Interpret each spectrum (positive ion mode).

{"id": "F1", "precursor_mz": 221.1535, "z": "1+", "mz": [81.0705, 93.0704, 95.0496, 95.0861, 105.0703, 107.0859, 109.0650, 119.0858, 121.1014, 123.0806, 133.1013, 137.0962, 147.0804, 147.1169, 157.1013, 161.0961, 161.1324, 163.0753, 163.1118, 175.1118, 175.1480, 179.1066, 179.1430, 185.1324, 203.1067, 203.1431, 203.1793, 221.1535], "intensity": [246, 246, 300, 307, 323, 320, 239, 445, 301, 317, 430, 202, 212, 303, 230, 382, 406, 222, 338, 459, 316, 252, 193, 196, 352, 451, 215, 999], "label": ["C6H9+", "C7H9+", "C6H7O+", "C7H11+", "C8H9+", "C8H11+", "C7H9O+", "C9H11+", "", "", "", "", "C10H11O+ (C4H10O lost)", "C11H15+ (C3H6O2 lost)", "C12H13+ (C2H8O2 lost)", "C11H13O+ (C3H8O lost)", "C12H17+ (C2H4O2 lost)", "C10H11O2+ (C4H10 lost)", "C11H15O+ (C3H6O lost)", "C12H15O+ (C2H6O lost)", "C13H19+ (CH2O2 lost)", "C11H15O2+ (C3H6 lost)", "C12H19O+ (C2H2O lost)", "C14H17+ (2 H2O lost)", "", "C14H19O+ (H2O lost)", "", "C14H21O2+ precursor"]}
Annotation: Composition C14H21O2+; not identified further. Retention time: 7.6 min.

{"id": "F2", "precursor_mz": 181.1222, "z": "1+", "mz": [79.0549, 81.0705, 83.0498, 85.0291, 91.0547, 93.0704, 95.0496, 95.0860, 97.0652, 99.0445, 107.0859, 109.0652, 111.0808, 119.0858, 121.0651, 121.1015, 123.0807, 125.0600, 135.0806, 135.1169, 139.0755, 139.1118, 145.1012, 153.0909, 163.0755, 163.1117, 163.1480, 181.1223], "intensity": [98, 114, 89, 85, 61, 230, 92, 143, 80, 55, 293, 82, 73, 55, 109, 398, 240, 111, 190, 301, 100, 72, 109, 59, 109, 300, 78, 999], "label": ["C6H7+", "C6H9+", "", "", "C7H7+ (C4H10O2 lost)", "C7H9+ (C4H8O2 lost)", "", "C7H11+ (C4H6O2 lost)", "C6H9O+ (C5H8O lost)", "", "C8H11+ (C3H6O2 lost)", "", "", "C9H11+ (C2H6O2 lost)", "C8H9O+ (C3H8O lost)", "", "", "C7H9O2+ (C4H8 lost)", "", "C10H15+ (CH2O2 lost)", "C8H11O2+ (C3H6 lost)", "", "C11H13+ (2 H2O lost)", "", "", "C11H15O+ (H2O lost)", "", "C11H17O2+ precursor"]}
Annotation: Tentative: Dihydroactinidiolide (C11H16O2, [M+H]+), CC1(C)CCCC2(C)OC(=O)C=C12, or a close isomer. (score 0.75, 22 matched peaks). Retention time: 7.8 min.

{"id": "F3", "precursor_mz": 251.1642, "z": "1+", "mz": [81.0705, 93.0704, 95.0861, 105.0702, 107.0859, 109.0651, 109.1016, 119.0858, 121.1014, 123.0807, 131.0857, 133.1013, 135.0805, 145.1013, 147.1167, 149.0962, 159.1167, 163.1117, 173.1326, 187.1481, 191.1068, 191.1431, 205.1223, 205.1586, 215.1432, 233.1183, 233.1536, 251.1639], "intensity": [254, 279, 349, 195, 338, 260, 245, 254, 223, 305, 213, 236, 188, 266, 272, 226, 200, 212, 202, 220, 246, 270, 203, 295, 228, 217, 750, 999], "label": ["C6H9+", "C7H9+", "C7H11+", "C8H9+", "C8H11+", "C7H9O+", "C8H13+", "C9H11+", "", "", "C10H11+", "", "", "C11H13+", "C11H15+", "", "C12H15+ (C3H8O3 lost)", "C11H15O+ (C4H8O2 lost)", "C13H17+ (C2H6O3 lost)", "C14H19+ (CH2O2 + H2O lost)", "C12H15O2+ (C3H8O lost)", "C13H19O+ (C2H4O2 lost)", "C13H17O2+ (C2H6O lost)", "C14H21O+ (CH2O2 lost)", "C15H19O+ (2 H2O lost)", "", "C15H21O2+ (H2O lost)", "C15H23O3+ precursor"]}
Annotation: Composition C15H23O3+; not identified further. Retention time: 7.7 min.

{"id": "F4", "precursor_mz": 225.1485, "z": "1+", "mz": [81.0705, 85.0654, 93.0704, 95.0860, 97.0653, 99.0446, 105.0704, 107.0859, 109.0652, 109.1016, 111.0808, 113.0600, 119.0858, 121.1014, 123.0807, 123.1172, 133.1013, 137.0963, 147.1168, 149.0962, 161.1326, 165.0911, 165.1274, 179.1069, 179.1431, 207.1019, 207.1380, 225.1484], "intensity": [505, 288, 329, 675, 300, 450, 363, 508, 393, 436, 261, 376, 419, 443, 382, 265, 373, 301, 370, 272, 419, 280, 336, 293, 519, 299, 999, 501], "label": ["C6H9+", "C5H9O+", "C7H9+", "C7H11+", "C6H9O+", "", "C8H9+", "C8H11+", "C7H9O+", "C8H13+", "", "", "C9H11+", "", "", "C9H15+", "", "", "C11H15+ (C2H6O3 lost)", "", "C12H17+ (CH2O2 + H2O lost)", "C10H13O2+ (C3H8O lost)", "C11H17O+ (C2H4O2 lost)", "C11H15O2+ (C2H6O lost)", "C12H19O+ (CH2O2 lost)", "", "C13H19O2+ (H2O lost)", "C13H21O3+ precursor"]}
Annotation: Level 3: related to the [M+H]+ ion of Walleminone, C=C1CC(O)C(O)C(C)C(=O)CC2C1CC2(C)C, with -C2H4 (-28.0313 Da). Likely C13H20O3, observed as [M+H]+. The scaffold is a hypothesis. Retention time: 7.9 min.

{"id": "F5", "precursor_mz": 283.1904, "z": "1+", "mz": [81.0705, 83.0861, 85.0290, 91.0548, 93.0704, 95.0860, 99.0445, 107.0859, 109.0652, 119.0494, 121.1014, 123.0808, 125.0963, 139.0754, 145.1012, 149.0598, 181.1222, 205.1224, 223.1329, 247.1694, 265.1800], "intensity": [46, 40, 52, 53, 43, 54, 50, 117, 63, 999, 41, 41, 165, 41, 46, 49, 65, 49, 120, 58, 66], "label": ["C6H9+", "C6H11+", "C4H5O2+", "C7H7+", "C7H9+", "C7H11+", "C5H7O2+", "C8H11+", "C7H9O+", "C8H7O+", "", "", "C8H13O+", "C8H11O2+", "C11H13+", "C9H9O2+", "C11H17O2+", "C13H17O2+ (C3H10O2 lost)", "C13H19O3+ (C3H8O lost)", "C16H23O2+ (2 H2O lost)", "C16H25O3+ (H2O lost)"]}
Annotation: Likely formula C16H26O4 ([M+H]+, ion C16H27O4+). Retention time: 7.9 min.

{"id": "F6", "precursor_mz": 267.1590, "z": "1+", "mz": [81.0705, 93.0704, 95.0497, 95.0860, 97.0653, 99.0444, 105.0702, 107.0859, 109.0651, 109.1015, 113.0599, 119.0857, 121.1013, 123.0807, 133.1012, 135.0804, 135.1169, 137.0961, 147.1169, 161.1324, 189.1277, 203.1431, 207.1379, 221.1535, 231.1379, 249.1488, 249.1854, 267.1581], "intensity": [419, 380, 315, 554, 332, 371, 319, 545, 416, 421, 274, 452, 420, 419, 429, 283, 284, 301, 391, 348, 296, 358, 758, 417, 482, 999, 509, 911], "label": ["C6H9+", "C7H9+", "C6H7O+", "C7H11+", "C6H9O+", "C5H7O2+", "C8H9+", "C8H11+", "C7H9O+", "C8H13+", "", "C9H11+", "", "", "", "", "C10H15+", "", "C11H15+", "C12H17+", "C13H17O+ (C2H6O3 lost)", "C14H19O+ (CH2O2 + H2O lost)", "C13H19O2+ (C2H4O2 lost)", "", "C15H19O2+ (2 H2O lost)", "C15H21O3+ (H2O lost)", "", "C15H23O4+ precursor"]}
Annotation: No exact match. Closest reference: Walleminone, C=C1CC(O)C(O)C(C)C(=O)CC2C1CC2(C)C ([M+H]+ 253.1798), shifted by +13.9793 (+O -H2). So [M+H]+ of C15H22O4. The scaffold is a hypothesis. Retention time: 7.7 min.

{"id": "F7", "precursor_mz": 225.1485, "z": "1+", "mz": [81.0705, 83.0498, 85.0654, 93.0704, 95.0496, 95.0860, 97.0652, 99.0445, 105.0703, 107.0859, 109.0651, 109.1015, 113.0601, 119.0858, 121.1014, 123.0807, 127.0755, 133.1013, 137.0962, 147.1168, 161.1325, 165.0910, 165.1274, 179.1431, 183.1380, 189.1276, 207.1380, 225.1485], "intensity": [604, 225, 221, 391, 217, 744, 280, 533, 354, 362, 352, 349, 352, 475, 385, 364, 308, 407, 230, 415, 699, 291, 349, 564, 869, 337, 975, 999], "label": ["C6H9+", "C5H7O+", "C5H9O+", "C7H9+", "C6H7O+", "C7H11+", "C6H9O+", "C5H7O2+", "C8H9+", "C8H11+", "C7H9O+", "C8H13+", "C6H9O2+", "C9H11+", "", "", "C7H11O2+ (C6H10O lost)", "", "", "C11H15+ (C2H6O3 lost)", "C12H17+ (CH2O2 + H2O lost)", "C10H13O2+ (C3H8O lost)", "C11H17O+ (C2H4O2 lost)", "C12H19O+ (CH2O2 lost)", "C11H19O2+ (C2H2O lost)", "C13H17O+ (2 H2O lost)", "C13H19O2+ (H2O lost)", "C13H21O3+ precursor"]}
Annotation: Composition C13H21O3+; not identified further. Retention time: 7.7 min.

{"id": "F8", "precursor_mz": 269.1747, "z": "1+", "mz": [81.0705, 93.0704, 95.0861, 97.0653, 99.0446, 105.0703, 107.0860, 109.0652, 109.1016, 111.0807, 119.0858, 121.1015, 123.0807, 123.1170, 133.1013, 135.1169, 137.0962, 139.0756, 145.1014, 147.1169, 149.0963, 173.1326, 187.1482, 205.1588, 223.1691, 233.1536, 251.1646, 269.1750], "intensity": [675, 496, 805, 372, 336, 353, 562, 370, 599, 327, 351, 463, 400, 286, 431, 323, 416, 286, 304, 351, 288, 320, 313, 478, 301, 919, 999, 378], "label": ["C6H9+", "C7H9+", "C7H11+", "C6H9O+", "C5H7O2+", "C8H9+", "C8H11+", "C7H9O+", "C8H13+", "C7H11O+", "C9H11+", "", "", "C9H15+", "", "C10H15+", "", "C8H11O2+", "C11H13+", "C11H15+", "", "C13H17+ (C2H8O4 lost)", "C14H19+ (CH6O4 lost)", "C14H21O+ (CH2O2 + H2O lost)", "C14H23O2+ (CH2O2 lost)", "C15H21O2+ (2 H2O lost)", "C15H23O3+ (H2O lost)", "C15H25O4+ precursor"]}
Annotation: Composition C15H25O4+; not identified further. Retention time: 7.7 min.

{"id": "F9", "precursor_mz": 239.1642, "z": "1+", "mz": [81.0705, 85.0654, 93.0704, 95.0860, 99.0445, 105.0703, 107.0859, 109.0651, 109.1015, 113.0601, 119.0858, 121.1015, 123.0807, 133.1014, 135.1169, 137.0962, 141.0909, 147.1169, 161.1326, 165.0911, 175.1482, 179.1069, 193.1225, 193.1588, 203.1432, 221.1191, 221.1536, 239.1641], "intensity": [407, 329, 371, 498, 211, 264, 372, 274, 373, 207, 430, 377, 373, 407, 263, 301, 239, 213, 273, 257, 652, 242, 203, 549, 308, 250, 999, 687], "label": ["C6H9+", "C5H9O+", "C7H9+", "C7H11+", "C5H7O2+", "C8H9+", "C8H11+", "C7H9O+", "C8H13+", "C6H9O2+", "C9H11+", "", "", "", "C10H15+", "", "", "C11H15+ (C3H8O3 lost)", "C12H17+ (C2H6O3 lost)", "C10H13O2+ (C4H10O lost)", "C13H19+ (CH2O2 + H2O lost)", "C11H15O2+ (C3H8O lost)", "", "C13H21O+ (CH2O2 lost)", "C14H19O+ (2 H2O lost)", "", "C14H21O2+ (H2O lost)", "C14H23O3+ precursor"]}
Annotation: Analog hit: 5-hydroxyculmorin | CC1(C)C(O)CCC2(C)C3C(O)CC2(C)C(O)C31 | [M+H-H2O]+ | delta +1.9793 | +O -CH2. That gives C14H23O3+. The scaffold is a hypothesis. Retention time: 7.9 min.

{"id": "F10", "precursor_mz": 249.1486, "z": "1+", "mz": [81.0704, 93.0704, 95.0497, 95.0860, 105.0704, 107.0860, 109.0652, 109.1016, 119.0857, 121.1014, 123.0806, 133.1012, 137.0599, 145.1012, 147.1170, 149.0959, 151.0754, 161.0962, 161.1324, 185.1328, 189.0911, 189.1273, 191.1069, 203.1432, 219.0571, 231.1025, 231.1380, 249.1480], "intensity": [96, 119, 90, 105, 107, 179, 100, 85, 129, 150, 102, 113, 153, 92, 104, 75, 139, 84, 75, 83, 159, 170, 79, 147, 76, 95, 345, 999], "label": ["C6H9+", "C7H9+", "C6H7O+", "C7H11+", "C8H9+", "C8H11+", "C7H9O+", "C8H13+", "C9H11+", "", "", "", "C8H9O2+", "C11H13+", "C11H15+", "", "C9H11O2+ (C6H10O lost)", "C11H13O+ (C4H8O2 lost)", "C12H17+ (C3H4O3 lost)", "C14H17+ (CH2O2 + H2O lost)", "C12H13O2+ (C3H8O lost)", "C13H17O+ (C2H4O2 lost)", "C12H15O2+ (C3H6O lost)", "C14H19O+ (CH2O2 lost)", "", "", "C15H19O2+ (H2O lost)", "C15H21O3+ precursor"]}
Annotation: Composition C15H21O3+; not identified further. Retention time: 7.7 min.

{"id": "F11", "precursor_mz": 237.1486, "z": "1+", "mz": [81.0705, 93.0705, 95.0860, 97.0653, 105.0703, 107.0860, 109.0651, 109.1016, 119.0859, 121.1015, 123.0807, 131.0857, 133.1014, 135.1170, 145.1013, 149.0964, 149.1325, 159.1169, 163.0754, 163.1119, 173.1327, 177.1276, 179.1067, 191.1433, 219.1028, 219.1380, 219.1731, 237.1482], "intensity": [327, 297, 430, 266, 208, 390, 261, 314, 250, 367, 216, 196, 292, 279, 217, 215, 199, 347, 200, 197, 297, 368, 229, 352, 263, 722, 264, 999], "label": ["C6H9+", "C7H9+", "C7H11+", "C6H9O+", "C8H9+", "C8H11+", "C7H9O+", "C8H13+", "C9H11+", "", "", "C10H11+", "", "C10H15+", "C11H13+ (C3H8O3 lost)", "", "C11H17+ (C3H4O3 lost)", "C12H15+ (C2H6O3 lost)", "C10H11O2+ (C4H10O lost)", "C11H15O+ (C3H6O2 lost)", "C13H17+ (CH2O2 + H2O lost)", "C12H17O+ (C2H4O2 lost)", "C11H15O2+ (C3H6O lost)", "C13H19O+ (CH2O2 lost)", "", "C14H19O2+ (H2O lost)", "", "C14H21O3+ precursor"]}
Annotation: Composition C14H21O3+; not identified further. Retention time: 7.8 min.

{"id": "F12", "precursor_mz": 207.1380, "z": "1+", "mz": [79.0548, 81.0704, 91.0547, 93.0704, 95.0497, 95.0860, 105.0703, 106.0737, 107.0860, 109.0651, 109.1014, 119.0858, 121.1015, 123.0807, 133.1014, 137.0960, 147.0805, 147.1168, 149.0962, 161.0963, 161.1325, 165.0909, 165.1275, 179.1432, 189.0911, 189.1274, 189.1638, 207.1379], "intensity": [174, 291, 229, 317, 205, 385, 592, 188, 399, 210, 182, 507, 331, 245, 496, 183, 268, 666, 367, 330, 536, 204, 326, 217, 524, 438, 342, 999], "label": ["C6H7+", "C6H9+", "C7H7+", "C7H9+", "C6H7O+", "C7H11+", "C8H9+", "", "C8H11+", "C7H9O+ (C6H10O lost)", "C8H13+ (C5H6O2 lost)", "C9H11+ (C4H8O2 lost)", "", "", "", "", "C10H11O+ (C3H8O lost)", "C11H15+ (C2H4O2 lost)", "", "C11H13O+ (C2H6O lost)", "C12H17+ (CH2O2 lost)", "C10H13O2+ (C3H6 lost)", "C11H17O+ (C2H2O lost)", "C12H19O+ (CO lost)", "", "C13H17O+ (H2O lost)", "", "C13H19O2+ precursor"]}
Annotation: Composition C13H19O2+; not identified further. Retention time: 7.7 min.

{"id": "F13", "precursor_mz": 281.1747, "z": "1+", "mz": [81.0705, 93.0704, 95.0497, 95.0860, 97.0653, 99.0444, 105.0703, 107.0859, 109.0652, 109.1015, 119.0857, 121.1014, 123.0806, 133.1012, 137.0963, 147.1171, 149.0598, 151.1118, 165.0909, 203.1435, 205.1590, 217.1590, 221.1537, 235.1691, 245.1537, 263.1646, 263.2007, 281.1737], "intensity": [391, 303, 289, 449, 231, 266, 231, 357, 339, 358, 343, 322, 373, 300, 226, 241, 358, 311, 240, 223, 217, 292, 226, 268, 528, 999, 255, 986], "label": ["C6H9+", "C7H9+", "C6H7O+", "C7H11+", "C6H9O+", "", "C8H9+", "C8H11+", "C7H9O+", "C8H13+", "C9H11+", "", "", "", "", "C11H15+", "", "", "C10H13O2+", "", "", "C15H21O+ (CH2O2 + H2O lost)", "C14H21O2+ (C2H4O2 lost)", "C15H23O2+ (CH2O2 lost)", "C16H21O2+ (2 H2O lost)", "C16H23O3+ (H2O lost)", "", "C16H25O4+ precursor"]}
Annotation: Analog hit: Isopetasol | CC(C)=C1CC2(C)C(=CC1=O)CCC(O)C2C | [M+H]+ | delta +46.0055 | +CH2O2. So [M+H]+ of C16H24O4. Treat the relationship as a lead only. Retention time: 7.9 min.

{"id": "F14", "precursor_mz": 181.1223, "z": "1+", "mz": [79.0549, 81.0705, 83.0497, 91.0548, 93.0704, 95.0497, 95.0861, 97.0653, 99.0446, 105.0702, 107.0859, 109.0652, 109.1015, 111.0809, 119.0859, 121.0651, 121.1015, 123.0807, 125.0600, 135.0806, 135.1169, 139.0755, 139.1118, 145.1013, 153.0910, 163.0755, 163.1117, 181.1223], "intensity": [41, 56, 27, 25, 113, 36, 88, 38, 27, 25, 172, 41, 25, 25, 28, 55, 185, 118, 54, 83, 242, 69, 32, 77, 24, 43, 218, 999], "label": ["C6H7+", "C6H9+", "", "C7H7+ (C4H10O2 lost)", "C7H9+ (C4H8O2 lost)", "", "C7H11+ (C4H6O2 lost)", "C6H9O+ (C5H8O lost)", "", "C8H9+ (C3H8O2 lost)", "C8H11+ (C3H6O2 lost)", "", "C8H13+ (C3H4O2 lost)", "", "C9H11+ (C2H6O2 lost)", "C8H9O+ (C3H8O lost)", "", "", "C7H9O2+ (C4H8 lost)", "", "C10H15+ (CH2O2 lost)", "C8H11O2+ (C3H6 lost)", "", "C11H13+ (2 H2O lost)", "", "", "C11H15O+ (H2O lost)", "C11H17O2+ precursor"]}
Annotation: Formula C11H16O2, ion [M+H]+. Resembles Dihydroactinidiolide (CC1(C)CCCC2(C)OC(=O)C=C12) but not peak for peak; possibly an isomer. (Organoheterocyclic compounds > Benzofurans). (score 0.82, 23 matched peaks). Retention time: 7.7 min.

{"id": "F15", "precursor_mz": 207.1380, "z": "1+", "mz": [81.0706, 91.0548, 93.0704, 95.0496, 95.0861, 99.0444, 105.0703, 107.0860, 109.0652, 119.0858, 121.1015, 123.0807, 133.1013, 137.0601, 137.0962, 147.0806, 147.1169, 149.0962, 151.0755, 161.0962, 161.1326, 165.0909, 165.1275, 179.1428, 189.0910, 189.1275, 189.1636, 207.1380], "intensity": [225, 187, 341, 186, 270, 172, 466, 433, 259, 576, 268, 246, 444, 191, 184, 346, 623, 485, 202, 340, 494, 258, 338, 225, 393, 513, 287, 999], "label": ["C6H9+", "C7H7+", "C7H9+", "C6H7O+", "C7H11+", "C5H7O2+", "C8H9+", "C8H11+", "C7H9O+ (C6H10O lost)", "C9H11+ (C4H8O2 lost)", "", "", "", "C8H9O2+ (C5H10 lost)", "", "C10H11O+ (C3H8O lost)", "C11H15+ (C2H4O2 lost)", "", "C9H11O2+ (C4H8 lost)", "C11H13O+ (C2H6O lost)", "C12H17+ (CH2O2 lost)", "C10H13O2+ (C3H6 lost)", "C11H17O+ (C2H2O lost)", "C12H19O+ (CO lost)", "", "C13H17O+ (H2O lost)", "", "C13H19O2+ precursor"]}
Annotation: Composition C13H19O2+; not identified further. Retention time: 7.8 min.

{"id": "F16", "precursor_mz": 239.1641, "z": "1+", "mz": [81.0705, 93.0704, 95.0496, 95.0860, 97.0653, 99.0445, 105.0339, 105.0703, 107.0859, 109.0652, 109.1015, 119.0858, 121.1014, 123.0807, 133.1013, 135.1169, 137.0962, 147.1169, 161.1325, 163.0754, 175.1118, 175.1482, 179.1067, 193.1588, 203.1430, 221.1185, 221.1535, 239.1641], "intensity": [507, 370, 315, 515, 276, 291, 282, 308, 411, 355, 402, 513, 500, 676, 418, 291, 311, 264, 293, 295, 279, 436, 440, 270, 318, 353, 999, 959], "label": ["C6H9+", "C7H9+", "C6H7O+", "C7H11+", "C6H9O+", "C5H7O2+", "", "C8H9+", "C8H11+", "C7H9O+", "C8H13+", "C9H11+", "", "", "", "C10H15+", "", "C11H15+ (C3H8O3 lost)", "C12H17+ (C2H6O3 lost)", "", "C12H15O+ (C2H8O2 lost)", "C13H19+ (CH2O2 + H2O lost)", "C11H15O2+ (C3H8O lost)", "C13H21O+ (CH2O2 lost)", "C14H19O+ (2 H2O lost)", "", "C14H21O2+ (H2O lost)", "C14H23O3+ precursor"]}
Annotation: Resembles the [M+H-H2O]+ spectrum of 5-hydroxyculmorin (CC1(C)C(O)CCC2(C)C3C(O)CC2(C)C(O)C31, m/z 237.1849); the precursor differs by +O -CH2. Ion formula C14H23O3+. Treat the relationship as a lead only. Retention time: 7.7 min.

{"id": "F17", "precursor_mz": 267.1591, "z": "1+", "mz": [81.0705, 93.0704, 95.0497, 95.0860, 97.0653, 99.0445, 105.0703, 107.0859, 109.0651, 109.1015, 119.0857, 121.1014, 123.0807, 123.1171, 133.1013, 137.0961, 147.1169, 149.0962, 151.1119, 161.1327, 189.1274, 203.1430, 207.1381, 221.1537, 231.1381, 249.1487, 249.1852, 267.1587], "intensity": [526, 457, 359, 640, 396, 335, 338, 592, 401, 490, 459, 552, 485, 326, 497, 355, 441, 347, 333, 346, 380, 445, 450, 438, 512, 999, 627, 878], "label": ["C6H9+", "C7H9+", "C6H7O+", "C7H11+", "C6H9O+", "C5H7O2+", "C8H9+", "C8H11+", "C7H9O+", "C8H13+", "C9H11+", "", "", "C9H15+", "", "", "C11H15+", "", "C10H15O+", "C12H17+", "C13H17O+ (C2H6O3 lost)", "C14H19O+ (CH2O2 + H2O lost)", "C13H19O2+ (C2H4O2 lost)", "C14H21O2+ (CH2O2 lost)", "C15H19O2+ (2 H2O lost)", "C15H21O3+ (H2O lost)", "", "C15H23O4+ precursor"]}
Annotation: Composition C15H23O4+; not identified further. Retention time: 7.9 min.

{"id": "F18", "precursor_mz": 209.1536, "z": "1+", "mz": [79.0549, 81.0705, 85.0654, 93.0704, 95.0497, 95.0860, 99.0445, 107.0859, 109.0652, 109.1015, 113.0601, 121.1014, 123.0807, 133.1013, 135.0806, 135.1169, 137.0961, 145.1011, 149.0962, 149.1326, 151.1118, 163.1118, 163.1481, 167.1066, 173.1326, 191.1068, 191.1431, 209.1533], "intensity": [262, 493, 278, 619, 527, 533, 322, 824, 634, 371, 289, 627, 584, 417, 412, 519, 510, 317, 808, 756, 615, 444, 307, 415, 483, 409, 822, 999], "label": ["C6H7+", "C6H9+", "C5H9O+", "C7H9+", "C6H7O+", "C7H11+", "C5H7O2+", "C8H11+", "C7H9O+", "C8H13+", "C6H9O2+ (C7H12 lost)", "", "", "", "", "C10H15+ (C3H6O2 lost)", "", "C11H13+ (C2H8O2 lost)", "", "C11H17+ (C2H4O2 lost)", "C10H15O+ (C3H6O lost)", "C11H15O+ (C2H6O lost)", "C12H19+ (CH2O2 lost)", "C10H15O2+ (C3H6 lost)", "C13H17+ (2 H2O lost)", "", "C13H19O+ (H2O lost)", "C13H21O2+ precursor"]}
Annotation: Composition C13H21O2+; not identified further. Retention time: 7.7 min.

{"id": "F19", "precursor_mz": 251.1642, "z": "1+", "mz": [81.0705, 93.0704, 95.0861, 105.0703, 107.0860, 109.0651, 109.1016, 119.0858, 121.1014, 123.0808, 131.0857, 133.1013, 135.1170, 145.1013, 147.1169, 149.0962, 159.1168, 173.1325, 175.1118, 187.1483, 191.1069, 191.1432, 205.1226, 205.1588, 215.1432, 233.1183, 233.1537, 251.1638], "intensity": [338, 245, 394, 211, 312, 225, 284, 223, 292, 231, 177, 293, 181, 280, 296, 195, 217, 213, 176, 232, 218, 270, 184, 322, 250, 189, 711, 999], "label": ["C6H9+", "C7H9+", "C7H11+", "C8H9+", "C8H11+", "C7H9O+", "C8H13+", "C9H11+", "", "", "C10H11+", "", "C10H15+", "C11H13+", "C11H15+", "", "C12H15+ (C3H8O3 lost)", "C13H17+ (C2H6O3 lost)", "C12H15O+ (C3H8O2 lost)", "C14H19+ (CH2O2 + H2O lost)", "C12H15O2+ (C3H8O lost)", "C13H19O+ (C2H4O2 lost)", "C13H17O2+ (C2H6O lost)", "C14H21O+ (CH2O2 lost)", "C15H19O+ (2 H2O lost)", "", "C15H21O2+ (H2O lost)", "C15H23O3+ precursor"]}
Annotation: Composition C15H23O3+; not identified further. Retention time: 7.8 min.

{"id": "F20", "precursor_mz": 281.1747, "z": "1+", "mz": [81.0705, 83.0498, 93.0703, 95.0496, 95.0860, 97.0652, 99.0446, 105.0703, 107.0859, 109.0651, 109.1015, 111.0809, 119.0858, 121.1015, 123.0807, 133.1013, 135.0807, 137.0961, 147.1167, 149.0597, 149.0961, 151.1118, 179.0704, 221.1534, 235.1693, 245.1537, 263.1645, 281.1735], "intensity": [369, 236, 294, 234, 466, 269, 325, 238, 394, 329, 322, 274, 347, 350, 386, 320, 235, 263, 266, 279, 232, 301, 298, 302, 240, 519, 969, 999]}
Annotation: No confident match or formula. Retention time: 7.7 min.

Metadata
Study organism: Lingulodinium
Mass spectrometer: Q Exactive
This injection: setting: coastal pier, red tide bloom; material: sea spray aerosol (PPL extracted); method: positive mode
Data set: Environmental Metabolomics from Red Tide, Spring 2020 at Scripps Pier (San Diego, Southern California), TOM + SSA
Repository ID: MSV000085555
